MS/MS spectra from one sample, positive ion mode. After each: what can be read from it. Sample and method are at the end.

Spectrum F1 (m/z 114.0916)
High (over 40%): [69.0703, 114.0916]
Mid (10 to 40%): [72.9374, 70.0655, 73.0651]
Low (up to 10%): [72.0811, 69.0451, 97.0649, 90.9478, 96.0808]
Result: The ion is C6H12NO+. (p = 1.00). tR 76 s.
Peak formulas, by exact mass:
- m/z 69.0703 C5H9+ (CH3NO lost)
- m/z 70.0655 C4H8N+ (C2H4O lost)
- m/z 72.0811 C4H10N+ (C2H2O lost)
- m/z 73.0651 C4H9O+ (C2H3N lost)
- m/z 96.0808 C6H10N+ (H2O lost)
- m/z 97.0649 C6H9O+ (NH3 lost)
- m/z 114.0916 C6H12NO+ precursor

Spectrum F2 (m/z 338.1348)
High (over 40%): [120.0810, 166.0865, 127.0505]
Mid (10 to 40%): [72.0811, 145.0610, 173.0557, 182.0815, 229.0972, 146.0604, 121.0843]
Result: C15H20N3O6+; most likely C15H19N3O6 as [M+H]+. No structure assigned. (p = 0.97). tR 77 s.
Peak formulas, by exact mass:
- m/z 72.0811 C4H10N+
- m/z 120.0810 C8H10N+
- m/z 127.0505 C5H7N2O2+
- m/z 145.0610 C5H9N2O3+
- m/z 146.0604 C9H8NO+
- m/z 166.0865 C9H12NO2+
- m/z 173.0557 C6H9N2O4+
- m/z 182.0815 C9H12NO3+
- m/z 229.0972 C13H13N2O2+
Candidates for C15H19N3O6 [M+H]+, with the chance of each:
- 28% Gly-Asp-Phe, NCC(=O)NC(CC(=O)O)C(=O)NC(Cc1ccccc1)C(=O)O
- 72% none of these

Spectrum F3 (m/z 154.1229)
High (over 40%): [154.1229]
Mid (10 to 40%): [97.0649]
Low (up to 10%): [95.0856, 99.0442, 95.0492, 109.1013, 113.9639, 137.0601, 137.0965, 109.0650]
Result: The ion is C9H16NO+. (p = 0.98). tR 83 s.
Peak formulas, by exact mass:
- m/z 95.0492 C6H7O+ (C3H9N lost)
- m/z 95.0856 C7H11+ (C2H5NO lost)
- m/z 97.0649 C6H9O+ (C3H7N lost)
- m/z 109.0650 C7H9O+ (C2H7N lost)
- m/z 109.1013 C8H13+ (CH3NO lost)
- m/z 137.0965 C9H13O+ (NH3 lost)
- m/z 154.1229 C9H16NO+ precursor

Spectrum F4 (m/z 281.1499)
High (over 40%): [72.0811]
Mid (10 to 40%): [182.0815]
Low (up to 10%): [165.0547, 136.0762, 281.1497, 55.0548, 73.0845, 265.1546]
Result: Level 2: Val-Tyr | C14H20N2O4 | [M+H]+ | CC(C)C(N)C(=O)NC(Cc1ccc(O)cc1)C(=O)O. tR 83 s.
Peak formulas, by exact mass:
- m/z 55.0548 C4H7+
- m/z 72.0811 C4H10N+ valine immonium
- m/z 136.0762 C8H10NO+ tyrosine immonium
- m/z 165.0547 C9H9O3+ from *C(Cc1ccc(O)cc1)C(=O)O
- m/z 182.0815 C9H12NO3+ from *NC(Cc1ccc(O)cc1)C(=O)O
- m/z 281.1497 C14H21N2O4+ precursor

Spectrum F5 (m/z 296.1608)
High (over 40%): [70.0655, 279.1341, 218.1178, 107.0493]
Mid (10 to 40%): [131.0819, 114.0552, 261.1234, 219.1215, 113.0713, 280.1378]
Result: The ion is C14H22N3O4+. (p = 0.98). tR 85 s.
Peak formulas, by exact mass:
- m/z 70.0655 C4H8N+
- m/z 107.0493 C7H7O+
- m/z 113.0713 C5H9N2O+
- m/z 114.0552 C5H8NO2+
- m/z 131.0819 C5H11N2O2+
- m/z 218.1178 C13H16NO2+ (CH6N2O2 lost)
- m/z 261.1234 C14H17N2O3+ (H2O + NH3 lost)
- m/z 279.1341 C14H19N2O4+ (NH3 lost)

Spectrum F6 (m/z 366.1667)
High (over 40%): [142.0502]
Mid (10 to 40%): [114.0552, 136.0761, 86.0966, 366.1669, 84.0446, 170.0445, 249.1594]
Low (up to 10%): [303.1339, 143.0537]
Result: Formula only (level 4): C17H23N3O6, [M+H]+. tR 86 s.
Peak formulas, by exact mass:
- m/z 84.0446 C4H6NO+
- m/z 86.0966 C5H12N+
- m/z 114.0552 C5H8NO2+
- m/z 136.0761 C8H10NO+
- m/z 142.0502 C6H8NO3+
- m/z 170.0445 C7H8NO4+
- m/z 249.1594 C14H21N2O2+
- m/z 303.1339 C16H19N2O4+ (CH5NO2 lost)
- m/z 366.1669 C17H24N3O6+ precursor

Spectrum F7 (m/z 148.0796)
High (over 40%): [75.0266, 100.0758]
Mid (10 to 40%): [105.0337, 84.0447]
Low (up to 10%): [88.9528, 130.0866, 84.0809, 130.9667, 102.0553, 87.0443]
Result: C6H14NOS+; most likely C6H13NOS as [M+H]+. No structure assigned. Class: Carboximidic acids and derivatives. (p = 0.96). tR 88 s.
Peak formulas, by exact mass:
- m/z 75.0266 C3H7S+ (C3H7NO lost)
- m/z 84.0447 C4H6NO+ (C2H8S lost)
- m/z 84.0809 C5H10N+ (CH4OS lost)
- m/z 100.0758 C5H10NO+ (CH4S lost)
Candidates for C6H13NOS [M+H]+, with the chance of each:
- 22% N-(2-methylsulfanylethyl)propanamide, CCC(=O)NCCSC (in silico)
- 78% none of these

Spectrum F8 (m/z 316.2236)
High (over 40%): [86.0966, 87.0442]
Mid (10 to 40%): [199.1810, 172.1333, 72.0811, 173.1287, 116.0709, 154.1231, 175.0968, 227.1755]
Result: C15H30N3O4+; most likely C15H29N3O4 as [M+H]+. No structure assigned. (p = 0.96). tR 89 s.
Peak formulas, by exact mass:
- m/z 72.0811 C4H10N+
- m/z 86.0966 C5H12N+
- m/z 87.0442 C4H7O2+
- m/z 116.0709 C5H10NO2+
- m/z 154.1231 C9H16NO+
- m/z 172.1333 C9H18NO2+
- m/z 173.1287 C8H17N2O2+
- m/z 175.0968 C8H15O4+
- m/z 199.1810 C11H23N2O+
- m/z 227.1755 C12H23N2O2+ (C3H7NO2 lost)
Candidates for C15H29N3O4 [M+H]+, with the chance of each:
- 6% Leu-Leu-Ala, CC(C)CC(N)C(=O)NC(CC(C)C)C(=O)NC(C)C(=O)O
- 4% Leu-Ala-Ile, CCC(C)C(NC(=O)C(C)NC(=O)C(N)CC(C)C)C(=O)O
- 90% none of these

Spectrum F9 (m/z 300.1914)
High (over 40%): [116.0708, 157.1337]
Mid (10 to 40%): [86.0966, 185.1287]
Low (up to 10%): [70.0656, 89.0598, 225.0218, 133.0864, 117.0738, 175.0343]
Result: C14H26N3O4+; most likely C14H25N3O4 as [M+H]+. No structure assigned. (p = 0.96). tR 90 s.
Peak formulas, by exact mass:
- m/z 70.0656 C4H8N+
- m/z 86.0966 C5H12N+
- m/z 116.0708 C5H10NO2+
- m/z 157.1337 C8H17N2O+
- m/z 185.1287 C9H17N2O2+
Candidates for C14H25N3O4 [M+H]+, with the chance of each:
- 50% Ala-Ile-Pro, CCC(C)C(NC(=O)C(C)N)C(=O)N1CCCC1C(=O)O
- 4% Ala-Leu-Pro, CC(C)CC(NC(=O)C(C)N)C(=O)N1CCCC1C(=O)O
- 3% Leu-Ala-Pro, CC(C)CC(N)C(=O)NC(C)C(=O)N1CCCC1C(=O)O
- 43% none of these

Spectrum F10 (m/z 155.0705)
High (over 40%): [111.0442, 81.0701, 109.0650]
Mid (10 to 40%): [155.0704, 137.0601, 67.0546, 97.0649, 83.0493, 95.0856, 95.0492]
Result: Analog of 2-(hydroxymethyl)benzoic acid (O=C(O)c1ccccc1CO); mass difference +2.0157, +H2. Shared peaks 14, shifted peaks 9. Likely C8H10O3, observed as [M+H]+. Treat the relationship as a lead only. tR 93 s.
Peak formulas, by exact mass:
- m/z 67.0546 C5H7+ (C3H4O3 lost)
- m/z 81.0701 C6H9+ (C2H2O3 lost)
- m/z 83.0493 C5H7O+ (C3H4O2 lost)
- m/z 95.0492 C6H7O+ (C2H4O2 lost)
- m/z 97.0649 C6H9O+ (C2H2O2 lost)
- m/z 109.0650 C7H9O+ (CH2O2 lost)
- m/z 111.0442 C6H7O2+ (C2H4O lost)
- m/z 137.0601 C8H9O2+ (H2O lost)
- m/z 155.0704 C8H11O3+ precursor

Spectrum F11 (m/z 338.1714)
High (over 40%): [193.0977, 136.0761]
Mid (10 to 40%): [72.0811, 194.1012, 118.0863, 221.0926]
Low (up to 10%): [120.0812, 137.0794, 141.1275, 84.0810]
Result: C16H24N3O5+; most likely C16H23N3O5 as [M+H]+. No structure assigned. (p = 0.99). tR 96 s.
Peak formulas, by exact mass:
- m/z 72.0811 C4H10N+
- m/z 84.0810 C5H10N+
- m/z 118.0863 C5H12NO2+
- m/z 120.0812 C8H10N+
- m/z 136.0761 C8H10NO+
- m/z 141.1275 C9H17O+
- m/z 193.0977 C10H13N2O2+
- m/z 221.0926 C11H13N2O3+
Candidates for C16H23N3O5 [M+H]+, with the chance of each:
- 43% Gly-Tyr-Val, CC(C)C(NC(=O)C(Cc1ccc(O)cc1)NC(=O)CN)C(=O)O
- 3% Tyr-Gly-Val, CC(C)C(NC(=O)CNC(=O)C(N)Cc1ccc(O)cc1)C(=O)O
- 54% none of these

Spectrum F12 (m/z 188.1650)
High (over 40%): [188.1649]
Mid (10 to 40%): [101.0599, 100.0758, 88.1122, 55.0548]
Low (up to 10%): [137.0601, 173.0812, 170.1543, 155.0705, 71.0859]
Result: C10H22NO2+; most likely C10H21NO2 as [M+H]+. No structure assigned. (p = 0.99). tR 97 s.
Peak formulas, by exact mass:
- m/z 55.0548 C4H7+
- m/z 71.0859 C5H11+
- m/z 88.1122 C5H14N+
- m/z 100.0758 C5H10NO+ (C5H12O lost)
- m/z 101.0599 C5H9O2+ (C5H13N lost)
- m/z 170.1543 C10H20NO+ (H2O lost)
- m/z 188.1649 C10H22NO2+ precursor
Candidates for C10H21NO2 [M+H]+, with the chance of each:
- 6% 5-(3-methylbutylamino)pentanoic acid, CC(C)CCNCCCCC(=O)O
- 4% 5-(pentylamino)pentanoic acid, CCCCCNCCCCC(=O)O
- 90% none of these

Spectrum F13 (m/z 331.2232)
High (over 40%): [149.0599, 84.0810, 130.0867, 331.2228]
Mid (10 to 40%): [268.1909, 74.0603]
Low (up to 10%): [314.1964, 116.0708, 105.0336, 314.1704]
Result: Ion C16H31N2O5+; neutral C16H30N2O5, RDBE 3; structure open. tR 100 s.
Peak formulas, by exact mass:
- m/z 74.0603 C3H8NO+
- m/z 84.0810 C5H10N+
- m/z 105.0336 C7H5O+
- m/z 116.0708 C5H10NO2+
- m/z 130.0867 C6H12NO2+
- m/z 149.0599 C9H9O2+
- m/z 268.1909 C15H26NO3+ (CH5NO2 lost)
- m/z 314.1964 C16H28NO5+ (NH3 lost)
- m/z 331.2228 C16H31N2O5+ precursor

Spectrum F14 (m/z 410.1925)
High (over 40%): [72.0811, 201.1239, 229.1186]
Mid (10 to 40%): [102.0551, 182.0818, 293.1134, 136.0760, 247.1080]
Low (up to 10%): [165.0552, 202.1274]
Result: C19H28N3O7+; most likely C19H27N3O7 as [M+H]+. No structure assigned. (p = 1.00). tR 101 s.
Peak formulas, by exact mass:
- m/z 72.0811 C4H10N+
- m/z 102.0551 C4H8NO2+
- m/z 136.0760 C8H10NO+
- m/z 165.0552 C9H9O3+
- m/z 182.0818 C9H12NO3+
- m/z 201.1239 C9H17N2O3+
- m/z 229.1186 C10H17N2O4+
- m/z 247.1080 C13H15N2O3+
- m/z 293.1134 C14H17N2O5+
Candidates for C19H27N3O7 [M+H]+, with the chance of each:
- 44% Val-Glu-Tyr, CC(C)C(N)C(=O)NC(CCC(=O)O)C(=O)NC(Cc1ccc(O)cc1)C(=O)O
- 5% Glu-Val-Tyr, CC(C)C(NC(=O)C(N)CCC(=O)O)C(=O)NC(Cc1ccc(O)cc1)C(=O)O
- 51% none of these

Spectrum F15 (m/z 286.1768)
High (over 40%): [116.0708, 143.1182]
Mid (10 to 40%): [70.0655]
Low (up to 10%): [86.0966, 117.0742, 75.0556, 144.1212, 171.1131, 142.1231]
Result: C13H24N3O4+; most likely C13H23N3O4 as [M+H]+. No structure assigned. Class: Carboxylic acids and derivatives. (p = 0.98). tR 106 s.
Peak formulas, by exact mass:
- m/z 70.0655 C4H8N+
- m/z 75.0556 C2H7N2O+
- m/z 86.0966 C5H12N+
- m/z 116.0708 C5H10NO2+
- m/z 143.1182 C7H15N2O+
- m/z 171.1131 C8H15N2O2+
Candidates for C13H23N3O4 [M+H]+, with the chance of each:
- 51% Ala-Val-Pro, CC(N)C(=O)NC(C(=O)N1CCCC1C(=O)O)C(C)C
- 4% Val-Ala-Pro, CC(NC(=O)C(N)C(C)C)C(=O)N1CCCC1C(=O)O
- 4% CC(C)CC(N)C(=O)NCC(=O)N1CCCC1C(=O)O
- 41% none of these

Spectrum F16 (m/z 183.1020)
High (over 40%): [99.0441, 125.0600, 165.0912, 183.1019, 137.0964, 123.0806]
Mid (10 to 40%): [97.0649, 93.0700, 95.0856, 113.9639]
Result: The ion is C10H15O3+. (p = 1.00). tR 111 s.
Peak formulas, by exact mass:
- m/z 93.0700 C7H9+ (C3H6O3 lost)
- m/z 95.0856 C7H11+ (C3H4O3 lost)
- m/z 97.0649 C6H9O+ (C4H6O2 lost)
- m/z 99.0441 C5H7O2+ (C5H8O lost)
- m/z 123.0806 C8H11O+ (C2H4O2 lost)
- m/z 125.0600 C7H9O2+ (C3H6O lost)
- m/z 137.0964 C9H13O+ (CH2O2 lost)
- m/z 165.0912 C10H13O2+ (H2O lost)
- m/z 183.1019 C10H15O3+ precursor

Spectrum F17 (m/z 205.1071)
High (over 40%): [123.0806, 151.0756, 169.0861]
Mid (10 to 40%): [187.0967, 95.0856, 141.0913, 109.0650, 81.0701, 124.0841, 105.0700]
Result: C9H17O5+; most likely C9H16O5 as [M+H]+. No structure assigned. (p = 0.95). tR 111 s.
Peak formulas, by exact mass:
- m/z 81.0701 C6H9+
- m/z 95.0856 C7H11+
- m/z 105.0700 C8H9+
- m/z 109.0650 C7H9O+ (C2H8O4 lost)
- m/z 123.0806 C8H11O+ (CH6O4 lost)
- m/z 141.0913 C8H13O2+ (CH2O2 + H2O lost)
- m/z 151.0756 C9H11O2+ (3 H2O lost)
- m/z 169.0861 C9H13O3+ (2 H2O lost)
- m/z 187.0967 C9H15O4+ (H2O lost)

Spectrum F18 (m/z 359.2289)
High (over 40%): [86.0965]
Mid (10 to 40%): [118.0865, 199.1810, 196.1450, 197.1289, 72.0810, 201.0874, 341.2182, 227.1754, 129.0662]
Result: C16H31N4O5+; most likely C16H30N4O5 as [M+H]+. No structure assigned. (p = 0.97). tR 113 s.
Peak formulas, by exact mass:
- m/z 72.0810 C4H10N+
- m/z 86.0965 C5H12N+
- m/z 118.0865 C5H12NO2+
- m/z 129.0662 C5H9N2O2+
- m/z 196.1450 C10H18N3O+
- m/z 197.1289 C10H17N2O2+
- m/z 199.1810 C11H23N2O+
- m/z 201.0874 C8H13N2O4+
- m/z 227.1754 C12H23N2O2+
- m/z 341.2182 C16H29N4O4+ (H2O lost)
Candidates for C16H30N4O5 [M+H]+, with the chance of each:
- 12% Gln-Leu-Val, CC(C)CC(NC(=O)C(N)CCC(N)=O)C(=O)NC(C(=O)O)C(C)C
- 8% Gln-Ile-Val, CCC(C)C(NC(=O)C(N)CCC(N)=O)C(=O)NC(C(=O)O)C(C)C
- 80% none of these

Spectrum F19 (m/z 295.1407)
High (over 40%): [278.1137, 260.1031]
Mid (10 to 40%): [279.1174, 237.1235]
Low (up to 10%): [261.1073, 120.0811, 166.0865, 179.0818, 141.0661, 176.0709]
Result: C13H19N4O4+; most likely C13H15N3O4 as [M+NH4]+. No structure assigned. (p = 0.81). tR 115 s.
Peak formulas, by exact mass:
- m/z 120.0811 C8H10N+
- m/z 166.0865 C9H12NO2+
- m/z 237.1235 C12H17N2O3+ (CH2N2O lost)
- m/z 260.1031 C13H14N3O3+ (H2O + NH3 lost)
- m/z 278.1137 C13H16N3O4+ (NH3 lost)

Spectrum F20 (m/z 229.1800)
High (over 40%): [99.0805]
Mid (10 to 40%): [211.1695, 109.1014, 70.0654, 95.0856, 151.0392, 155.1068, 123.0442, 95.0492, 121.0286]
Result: Precursor ion composition C13H25O3+; no structure assigned. tR 116 s.
Peak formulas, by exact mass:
- m/z 95.0492 C6H7O+
- m/z 95.0856 C7H11+
- m/z 99.0805 C6H11O+
- m/z 109.1014 C8H13+
- m/z 155.1068 C9H15O2+ (C4H10O lost)
- m/z 211.1695 C13H23O2+ (H2O lost)

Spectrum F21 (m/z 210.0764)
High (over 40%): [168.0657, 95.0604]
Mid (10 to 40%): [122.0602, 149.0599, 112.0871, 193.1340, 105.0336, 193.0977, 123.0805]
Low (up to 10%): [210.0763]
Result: C10H12NO4+; most likely C10H11NO4 as [M+H]+. No structure assigned. (p = 0.94). tR 118 s.
Peak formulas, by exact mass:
- m/z 105.0336 C7H5O+
- m/z 122.0602 C7H8NO+ (C3H4O3 lost)
- m/z 123.0805 C8H11O+ (C2HNO3 lost)
- m/z 149.0599 C9H9O2+ (CH3NO2 lost)
- m/z 168.0657 C8H10NO3+ (C2H2O lost)
- m/z 210.0763 C10H12NO4+ precursor

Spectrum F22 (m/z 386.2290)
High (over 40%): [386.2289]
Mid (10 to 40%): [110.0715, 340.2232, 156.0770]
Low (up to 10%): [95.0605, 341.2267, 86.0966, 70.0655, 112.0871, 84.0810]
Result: Tentative composition C18H32N3O6+. (p = 0.74). tR 119 s.
Peak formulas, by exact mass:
- m/z 70.0655 C4H8N+
- m/z 84.0810 C5H10N+
- m/z 86.0966 C5H12N+
- m/z 95.0605 C5H7N2+
- m/z 110.0715 C5H8N3+
- m/z 112.0871 C5H10N3+
- m/z 156.0770 C6H10N3O2+
- m/z 340.2232 C17H30N3O4+ (CH2O2 lost)
- m/z 386.2289 C18H32N3O6+ precursor

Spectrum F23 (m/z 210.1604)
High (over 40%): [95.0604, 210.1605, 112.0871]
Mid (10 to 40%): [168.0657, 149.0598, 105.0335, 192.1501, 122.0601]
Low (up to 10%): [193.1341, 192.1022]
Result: C11H20N3O+; most likely C11H19N3O as [M+H]+. No structure assigned. (p = 0.96). tR 120 s.
Peak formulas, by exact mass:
- m/z 95.0604 C5H7N2+
- m/z 105.0335 C7H5O+
- m/z 112.0871 C5H10N3+ (C6H10O lost)
- m/z 122.0601 C7H8NO+ (C4H12N2 lost)
- m/z 192.1501 C11H18N3+ (H2O lost)
- m/z 193.1341 C11H17N2O+ (NH3 lost)
- m/z 210.1605 C11H20N3O+ precursor

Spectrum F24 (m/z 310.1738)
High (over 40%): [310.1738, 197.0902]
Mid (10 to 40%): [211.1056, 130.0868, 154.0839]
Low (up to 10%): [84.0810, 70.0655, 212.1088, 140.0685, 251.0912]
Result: C13H25N3NaO4+; most likely C13H25N3O4 as [M+Na]+. No structure assigned. (p = 0.94). tR 121 s.
Peak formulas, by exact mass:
- m/z 70.0655 C4H8N+
- m/z 84.0810 C5H10N+
- m/z 130.0868 C6H12NO2+
- m/z 140.0685 C5H11NNaO2+
- m/z 154.0839 C6H13NNaO2+
- m/z 197.0902 C7H14N2NaO3+
- m/z 211.1056 C8H16N2NaO3+ (C5H9NO lost)
- m/z 310.1738 C13H25N3NaO4+ precursor
Candidates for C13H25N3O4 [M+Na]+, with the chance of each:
- 14% Ile-Gly-Val, CCC(C)C(N)C(=O)NCC(=O)NC(C(=O)O)C(C)C
- 86% none of these

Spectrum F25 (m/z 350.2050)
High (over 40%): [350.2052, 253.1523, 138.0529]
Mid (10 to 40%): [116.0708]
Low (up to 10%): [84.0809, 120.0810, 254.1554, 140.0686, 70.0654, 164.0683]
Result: C16H29N3NaO4+; most likely C16H29N3O4 as [M+Na]+. No structure assigned. Class: Carboxylic acids and derivatives. (p = 0.94). tR 123 s.
Peak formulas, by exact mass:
- m/z 70.0654 C4H8N+
- m/z 84.0809 C5H10N+
- m/z 116.0708 C5H10NO2+
- m/z 120.0810 C8H10N+
- m/z 138.0529 C5H9NNaO2+
- m/z 140.0686 C5H11NNaO2+
- m/z 164.0683 C7H11NNaO2+
- m/z 253.1523 C11H22N2NaO3+ (C5H7NO lost)
- m/z 350.2052 C16H29N3NaO4+ precursor
Candidates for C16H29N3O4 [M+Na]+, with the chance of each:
- 22% Val-Leu-Pro, CC(C)CC(NC(=O)C(N)C(C)C)C(=O)N1CCCC1C(=O)O
- 14% Val-Ile-Pro, CCC(C)C(NC(=O)C(N)C(C)C)C(=O)N1CCCC1C(=O)O
- 64% none of these

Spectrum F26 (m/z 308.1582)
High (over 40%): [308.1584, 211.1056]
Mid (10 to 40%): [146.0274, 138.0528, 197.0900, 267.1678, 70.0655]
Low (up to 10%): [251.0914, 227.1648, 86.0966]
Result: C13H23N3NaO4+; most likely C13H23N3O4 as [M+Na]+. No structure assigned. (p = 0.95). tR 125 s.
Peak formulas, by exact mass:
- m/z 70.0655 C4H8N+
- m/z 86.0966 C5H12N+
- m/z 138.0528 C5H9NNaO2+
- m/z 197.0900 C7H14N2NaO3+
- m/z 211.1056 C8H16N2NaO3+ (C5H7NO lost)
- m/z 308.1584 C13H23N3NaO4+ precursor

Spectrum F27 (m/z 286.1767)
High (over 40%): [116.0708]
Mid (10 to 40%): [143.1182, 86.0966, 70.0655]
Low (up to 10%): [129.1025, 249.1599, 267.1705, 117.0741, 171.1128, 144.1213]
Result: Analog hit: Valylproline | CC(C)C(N)C(=O)N1CCCC1C(=O)O | [M+H]+ | delta +71.0371 | +C3H5NO. (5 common, 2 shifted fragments) That gives C13H23N3O4 ([M+H]+). Treat the relationship as a lead only. tR 128 s.
Peak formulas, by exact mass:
- m/z 70.0655 C4H8N+
- m/z 86.0966 C5H12N+
- m/z 116.0708 C5H10NO2+
- m/z 129.1025 C6H13N2O+
- m/z 143.1182 C7H15N2O+

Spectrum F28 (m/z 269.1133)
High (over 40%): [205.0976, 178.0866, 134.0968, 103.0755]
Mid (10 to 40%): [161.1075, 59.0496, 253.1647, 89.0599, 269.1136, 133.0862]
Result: The ion is C12H17N2O5+. (p = 0.95). tR 130 s.
Peak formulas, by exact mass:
- m/z 59.0496 C3H7O+
- m/z 89.0599 C4H9O2+
- m/z 103.0755 C5H11O2+
- m/z 133.0862 C6H13O3+
- m/z 134.0968 C9H12N+
- m/z 161.1075 C10H13N2+
- m/z 178.0866 C10H12NO2+ (C2H5NO3 lost)
- m/z 205.0976 C11H13N2O2+ (CH2O2 + H2O lost)
- m/z 269.1136 C12H17N2O5+ precursor

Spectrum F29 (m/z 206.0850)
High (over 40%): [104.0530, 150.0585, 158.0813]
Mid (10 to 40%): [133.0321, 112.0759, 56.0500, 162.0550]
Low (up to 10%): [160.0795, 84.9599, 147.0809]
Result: [M+H]+ of C8H15NO3S; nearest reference CCC(=O)NC(CCSC)C(=O)O, or a close isomer. tR 130 s.
Peak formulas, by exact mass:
- m/z 56.0500 C3H6N+
- m/z 104.0530 C4H10NS+
- m/z 112.0759 C6H10NO+ (C2H6O2S lost)
- m/z 133.0321 C5H9O2S+ (C3H7NO lost)
- m/z 150.0585 C5H12NO2S+ (C3H4O lost)
- m/z 158.0813 C7H12NO3+ (CH4S lost)
- m/z 160.0795 C7H14NOS+ (CH2O2 lost)

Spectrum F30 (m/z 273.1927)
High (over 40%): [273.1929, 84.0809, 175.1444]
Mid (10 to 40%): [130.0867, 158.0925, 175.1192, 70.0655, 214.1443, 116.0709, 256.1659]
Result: C12H25N4O3+; most likely C12H24N4O3 as [M+H]+. No structure assigned. Class: Carboxylic acids and derivatives. (p = 0.96). tR 132 s.
Peak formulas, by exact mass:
- m/z 70.0655 C4H8N+
- m/z 84.0809 C5H10N+
- m/z 116.0709 C5H10NO2+
- m/z 130.0867 C6H12NO2+
- m/z 158.0925 C6H12N3O2+
- m/z 175.1192 C6H15N4O2+ (C6H10O lost)
- m/z 175.1444 C8H19N2O2+ (C4H6N2O lost)
- m/z 214.1443 C11H20NO3+ (CH5N3 lost)
- m/z 256.1659 C12H22N3O3+ (NH3 lost)
- m/z 273.1929 C12H25N4O3+ precursor

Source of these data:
Organism or sample type: Homo sapiens
MS platform: Q Exactive
Study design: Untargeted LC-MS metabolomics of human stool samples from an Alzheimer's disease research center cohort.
Material: stool
Study: U19 Stanford ADRC Samples
